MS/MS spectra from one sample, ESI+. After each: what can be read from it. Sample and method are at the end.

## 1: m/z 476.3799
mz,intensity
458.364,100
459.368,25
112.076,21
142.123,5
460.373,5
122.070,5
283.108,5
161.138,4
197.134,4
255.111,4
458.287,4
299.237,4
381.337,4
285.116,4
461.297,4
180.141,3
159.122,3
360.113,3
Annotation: Ion formula C29H50NO4+; adduct and structure open. Confidence 0.98. Eluted at 204 s.
Assigned peaks: 112.076: C6H10NO+; 142.123: C8H16NO+; 197.134: C15H17+; 458.364: C29H48NO3+ loss of H2O

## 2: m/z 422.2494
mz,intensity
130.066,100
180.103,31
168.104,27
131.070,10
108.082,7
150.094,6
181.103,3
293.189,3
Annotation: C25H32N3O3+; most likely C25H31N3O3 as [M+H]+. No structure assigned. Confidence 0.90. Eluted at 273 s.
Assigned peaks: 108.082: C7H10N+; 130.066: C9H8N+; 168.104: C9H14NO2+; 180.103: C10H14NO2+

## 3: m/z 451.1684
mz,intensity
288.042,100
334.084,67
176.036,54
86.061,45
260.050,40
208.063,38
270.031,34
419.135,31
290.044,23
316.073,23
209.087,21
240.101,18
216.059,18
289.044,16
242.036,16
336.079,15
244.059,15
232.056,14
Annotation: C22H28ClN2O6+; most likely C22H27ClN2O6 as [M+H]+. No structure assigned. Confidence 0.96. Eluted at 303 s.
Chance of each structure for C22H27ClN2O6 [M+H]+: N-acetylamlodipine, CCOC(=O)C1=C(COCCNC(C)=O)NC(C)=C(C(=O)OC)C1c1ccccc1Cl, p=0.52; none of these, p=0.48
Assigned peaks: 86.061: C4H8NO+; 216.059: C13H11ClN+; 232.056: C6H15ClNO6+; 242.036: C14H9ClNO+; 260.050: C14H11ClNO2+ loss of C8H17NO4; 288.042: C15H11ClNO3+ loss of C7H17NO3; 316.073: C17H15ClNO3+ loss of C5H13NO3; 334.084: C17H17ClNO4+ loss of C5H11NO2; 336.079: C20H15ClNO2+ loss of C2H13NO4; 419.135: C21H24ClN2O5+ loss of CH4O

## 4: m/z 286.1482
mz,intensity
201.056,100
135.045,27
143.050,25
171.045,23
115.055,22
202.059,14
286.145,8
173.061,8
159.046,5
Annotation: Ion formula C17H20NO3+; adduct and structure open. Class: Benzodioxoles. Confidence 1.00. Eluted at 314 s.
Assigned peaks: 115.055: C9H7+ loss of C8H13NO3; 135.045: C8H7O2+ loss of C9H13NO; 143.050: C10H7O+ loss of C7H13NO2; 171.045: C11H7O2+ loss of C6H13NO; 173.061: C11H9O2+ loss of C6H11NO; 201.056: C12H9O3+ loss of C5H11N; 286.145: C17H20NO3+ precursor

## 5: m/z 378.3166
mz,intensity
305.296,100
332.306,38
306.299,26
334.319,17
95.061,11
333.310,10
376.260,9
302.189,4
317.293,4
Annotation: C22H40N3O2+; most likely C22H39N3O2 as [M+H]+. No structure assigned. Class: Carboxylic acids and derivatives. Confidence 0.95. Eluted at 315 s.
Chance of each structure for C22H39N3O2 [M+H]+: CCCCCCCCCCCCCCCC1NC(C(=O)O)Cc2[nH]cnc21 (in silico), p=0.19; none of these, p=0.81
Assigned peaks: 95.061: C5H7N2+; 305.296: C20H37N2+ loss of C2H3NO2; 332.306: C21H38N3+ loss of CH2O2; 334.319: C21H40N3+ loss of CO2

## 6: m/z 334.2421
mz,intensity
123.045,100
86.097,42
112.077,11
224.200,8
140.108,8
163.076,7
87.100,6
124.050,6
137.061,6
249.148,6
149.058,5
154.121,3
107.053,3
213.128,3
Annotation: C20H32NO3+; most likely C20H31NO3 as [M+H]+. No structure assigned. Class: Piperidines. Confidence 0.98. Eluted at 333 s.
Chance of each structure for C20H31NO3 [M+H]+: O=C(CCCCCCCCc1ccc(O)c(O)c1)N1CCCCC1 (in silico), p=0.23; none of these, p=0.77
Assigned peaks: 86.097: C5H12N+; 112.077: C6H10NO+; 123.045: C7H7O2+; 137.061: C8H9O2+ loss of C12H23NO; 140.108: C8H14NO+ loss of C12H18O2; 149.058: C9H9O2+ loss of C11H23NO; 163.076: C10H11O2+ loss of C10H21NO; 224.200: C14H26NO+ loss of C6H6O2; 249.148: C15H21O3+ loss of C5H11N

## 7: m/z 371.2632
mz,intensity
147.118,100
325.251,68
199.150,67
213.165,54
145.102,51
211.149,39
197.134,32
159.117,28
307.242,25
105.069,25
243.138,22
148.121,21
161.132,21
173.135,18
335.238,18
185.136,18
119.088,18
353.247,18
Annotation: Ion formula C24H35O3+; adduct and structure open. Class: Steroids and steroid derivatives. Confidence 1.00. Eluted at 335 s.
Chance of each structure for C24H34O3 [M+H]+: CC(CCC(=O)O)C1CCC2C3C=CC4C=CCCC4(C)C3CC(=O)C12C (in silico), p=0.10; 3-Oxo-5beta-chola-8(14),11-dien-24-oic Acid, CC(CCC(=O)O)C1CCC2=C3CCC4CC(=O)CCC4(C)C3C=CC21C, p=0.04; none of these, p=0.86
Assigned peaks: 105.069: C8H9+; 145.102: C11H13+; 147.118: C11H15+; 159.117: C12H15+; 161.132: C12H17+; 197.134: C15H17+ loss of C9H18O3; 199.150: C15H19+ loss of C9H16O3; 211.149: C16H19+ loss of C8H16O3; 213.165: C16H21+ loss of C8H14O3; 243.138: C16H19O2+ loss of C8H16O; 307.242: C23H31+ loss of CH2O2 + H2O; 325.251: C23H33O+ loss of CH2O2; 335.238: C24H31O+ loss of 2 H2O; 353.247: C24H33O2+ loss of H2O

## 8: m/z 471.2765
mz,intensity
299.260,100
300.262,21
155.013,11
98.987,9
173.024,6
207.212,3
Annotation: [M+H]+ of LPG 15:0, C21H43O9P. Confidence 0.93. Eluted at 376 s.
Assigned peaks: 299.260: C18H35O3+ loss of C3H9O6P

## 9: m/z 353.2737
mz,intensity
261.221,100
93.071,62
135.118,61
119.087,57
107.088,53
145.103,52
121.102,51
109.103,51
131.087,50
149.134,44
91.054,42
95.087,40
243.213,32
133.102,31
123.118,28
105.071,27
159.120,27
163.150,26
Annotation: [M+H]+ of MG 18:3, C21H36O4. Confidence 0.90. Eluted at 393 s.
Assigned peaks: 91.054: C7H7+; 93.071: C7H9+; 95.087: C7H11+; 105.071: C8H9+; 109.103: C8H13+; 121.102: C9H13+; 123.118: C9H15+; 131.087: C10H11+; 133.102: C10H13+; 135.118: C10H15+; 145.103: C11H13+; 149.134: C11H17+; 243.213: C18H27+ loss of C3H10O4; 261.221: C18H29O+ loss of C3H8O3

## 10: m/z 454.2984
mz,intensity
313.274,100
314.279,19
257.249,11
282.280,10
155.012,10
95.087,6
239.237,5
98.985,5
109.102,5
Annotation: Ion formula C21H45NO7P+; adduct and structure open. Class: Glycerophospholipids. Confidence 1.00. Eluted at 404 s.
Assigned peaks: 95.087: C7H11+; 98.985: H4O4P+; 109.102: C8H13+; 239.237: C16H31O+; 257.249: C16H33O2+ loss of C5H12NO5P; 282.280: C18H36NO+ loss of C3H9O6P; 313.274: C19H37O3+ loss of C2H8NO4P

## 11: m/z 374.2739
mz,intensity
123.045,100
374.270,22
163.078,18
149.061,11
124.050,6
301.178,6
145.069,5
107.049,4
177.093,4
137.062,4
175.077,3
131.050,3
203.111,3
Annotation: Ion formula C23H36NO3+; adduct and structure open. Class: Phenols. Confidence 1.00. Eluted at 421 s.
Assigned peaks: 107.049: C7H7O+; 123.045: C7H7O2+; 149.061: C9H9O2+; 301.178: C19H25O3+ loss of C4H11N; 374.270: C23H36NO3+ precursor

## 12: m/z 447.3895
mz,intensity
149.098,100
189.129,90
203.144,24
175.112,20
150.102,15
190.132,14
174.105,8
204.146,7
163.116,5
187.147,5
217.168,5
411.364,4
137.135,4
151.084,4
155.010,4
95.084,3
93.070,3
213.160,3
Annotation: C29H51O3+; most likely C29H50O3 as [M+H]+. No structure assigned. Confidence 0.94. Eluted at 427 s.
Chance of each structure for C29H50O3 [M+H]+: 13-hydroxy-alpha-tocopherol, Cc1c(C)c2c(c(C)c1O)CCC(C)(CCCC(C)CCCC(C)CCCC(C)CO)O2, p=0.07; Cc1c(C)c2c(c(C)c1O)CCC(C)(CCCC(C)CCCC(C)CCCC(C)(C)O)O2, p=0.05; Tocopherylquinone, CC1=C(C)C(=O)C(CCC(C)(O)CCCC(C)CCCC(C)CCCC(C)C)=C(C)C1=O, p=0.03; none of these, p=0.85
Assigned peaks: 149.098: C10H13O+; 175.112: C12H15O+; 187.147: C14H19+; 189.129: C13H17O+; 203.144: C14H19O+

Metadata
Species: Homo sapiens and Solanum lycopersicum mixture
Mass spectrometer: maXis
Serum percent: 0
Extract: 70/30 methanol/water, SPE Oasis HLB
Material: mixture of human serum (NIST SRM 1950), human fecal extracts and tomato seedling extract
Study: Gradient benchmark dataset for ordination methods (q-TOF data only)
